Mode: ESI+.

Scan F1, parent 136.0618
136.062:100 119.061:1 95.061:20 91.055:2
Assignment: Unassigned. Retention 9.9 min. Collision energy 35.

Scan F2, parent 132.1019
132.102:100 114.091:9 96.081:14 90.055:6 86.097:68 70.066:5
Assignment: Likely formula C6H13NO2 ([M+H]+, ion C6H14NO2+). Class: Carboxylic acids and derivatives. (p = 0.94). Retention 9.9 min. Collision energy 35.
Structure candidates for C6H13NO2 [M+H]+, most likely first: Leucine, CC(C)CC(N)C(=O)O: 27% | Isoleucine, CCC(C)C(N)C(=O)O: 6% | other: 67%
Peak assignments: m/z 132.102 C6H14NO2+ precursor | m/z 114.091 C6H12NO+ loss of H2O | m/z 96.081 C6H10N+ loss of 2 H2O | m/z 90.055 C3H8NO2+ loss of C3H6 | m/z 86.097 C5H12N+ loss of CH2O2 | m/z 70.066 C4H8N+ loss of C2H6O2

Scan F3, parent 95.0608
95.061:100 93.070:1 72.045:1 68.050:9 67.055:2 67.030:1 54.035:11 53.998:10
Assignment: The ion is C5H7N2+. (p = 1.00). Retention 9.9 min. Collision energy 35.
Peak assignments: m/z 95.061 C5H7N2+ precursor | m/z 68.050 C4H6N+ loss of HCN | m/z 67.030 C3H3N2+ loss of C2H4 | m/z 54.035 C3H4N+ loss of C2H3N

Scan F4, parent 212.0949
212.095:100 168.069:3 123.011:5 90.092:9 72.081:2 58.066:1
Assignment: The ion is C7H18NO4S+. Class: Organic sulfonic acids and derivatives. (p = 1.00). Retention 10.0 min. Collision energy 35.
Structure candidates for C7H17NO4S [M+H]+, most likely first: C[N+](C)(CCO)CCCS(=O)(=O)[O-]: 30% | other: 70%
Peak assignments: m/z 212.095 C7H18NO4S+ precursor | m/z 168.069 C5H14NO3S+ loss of C2H4O | m/z 123.011 C3H7O3S+ loss of C4H11NO | m/z 90.092 C4H12NO+ loss of C3H6O3S | m/z 72.081 C4H10N+ loss of C3H8O4S | m/z 58.066 C3H8N+ loss of C4H10O4S

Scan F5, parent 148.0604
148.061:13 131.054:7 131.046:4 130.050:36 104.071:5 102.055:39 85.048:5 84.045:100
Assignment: C5H9NO4, seen as [M+H]+. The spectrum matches glutamic acid, NC(CCC(=O)O)C(=O)O (MSI level 2). No standard was run, so an isomer is possible. (Organic acids and derivatives / Carboxylic acids and derivatives). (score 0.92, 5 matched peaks). Retention 10.0 min. Collision energy 35.
Peak assignments: m/z 148.061 C5H10NO4+ precursor | m/z 130.050 C5H8NO3+ loss of H2O | m/z 102.055 C4H8NO2+ loss of CH2O2 | m/z 84.045 C4H6NO+ loss of CH2O2 + H2O

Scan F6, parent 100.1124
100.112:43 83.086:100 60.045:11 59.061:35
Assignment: The ion is C6H14N+. Class: Organonitrogen compounds. (p = 1.00). Retention 10.0 min. Collision energy 35.
Peak assignments: m/z 100.112 C6H14N+ precursor | m/z 83.086 C6H11+ loss of NH3

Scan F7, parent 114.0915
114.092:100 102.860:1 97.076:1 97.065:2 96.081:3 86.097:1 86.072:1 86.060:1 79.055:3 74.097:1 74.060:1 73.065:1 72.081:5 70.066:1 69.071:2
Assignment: The ion is C6H12NO+. (p = 1.00). Retention 10.2 min. Collision energy 35.
Peak assignments: m/z 114.092 C6H12NO+ precursor | m/z 97.065 C6H9O+ loss of NH3 | m/z 96.081 C6H10N+ loss of H2O | m/z 86.097 C5H12N+ loss of CO | m/z 86.060 C4H8NO+ loss of C2H4 | m/z 79.055 C6H7+ loss of H2O + NH3 | m/z 74.060 C3H8NO+ loss of C3H4 | m/z 73.065 C4H9O+ loss of C2H3N | m/z 72.081 C4H10N+ loss of C2H2O | m/z 70.066 C4H8N+ loss of C2H4O | m/z 69.071 C5H9+ loss of CH3NO

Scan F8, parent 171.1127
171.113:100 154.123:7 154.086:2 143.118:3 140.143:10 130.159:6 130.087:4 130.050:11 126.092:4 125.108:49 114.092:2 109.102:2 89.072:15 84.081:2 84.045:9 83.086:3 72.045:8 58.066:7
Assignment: The ion is C8H15N2O2+. (p = 0.99). Retention 10.2 min. Collision energy 35.
Structure candidates for C8H14N2O2 [M+H]+, most likely first: 2-methyl-5-propan-2-yl-2,5-dihydropyrazine-3,6-diol, CC1N=C(O)C(C(C)C)N=C1O: 10% | 1,5-diazecane-2,6-dione, O=C1CCCCNC(=O)CCN1: 5% | other: 85%
Peak assignments: m/z 171.113 C8H15N2O2+ precursor | m/z 154.086 C8H12NO2+ loss of NH3 | m/z 143.118 C7H15N2O+ loss of CO | m/z 130.087 C6H12NO2+ loss of C2H3N | m/z 126.092 C7H12NO+ loss of CH3NO | m/z 125.108 C7H13N2+ loss of CH2O2 | m/z 114.092 C6H12NO+ loss of C2H3NO | m/z 89.072 C3H9N2O+ loss of C5H6O | m/z 84.081 C5H10N+ loss of C3H5NO2 | m/z 84.045 C4H6NO+ loss of C4H9NO | m/z 83.086 C6H11+ loss of C2H4N2O2 | m/z 72.045 C3H6NO+ loss of C5H9NO | m/z 58.066 C3H8N+ loss of C5H7NO2
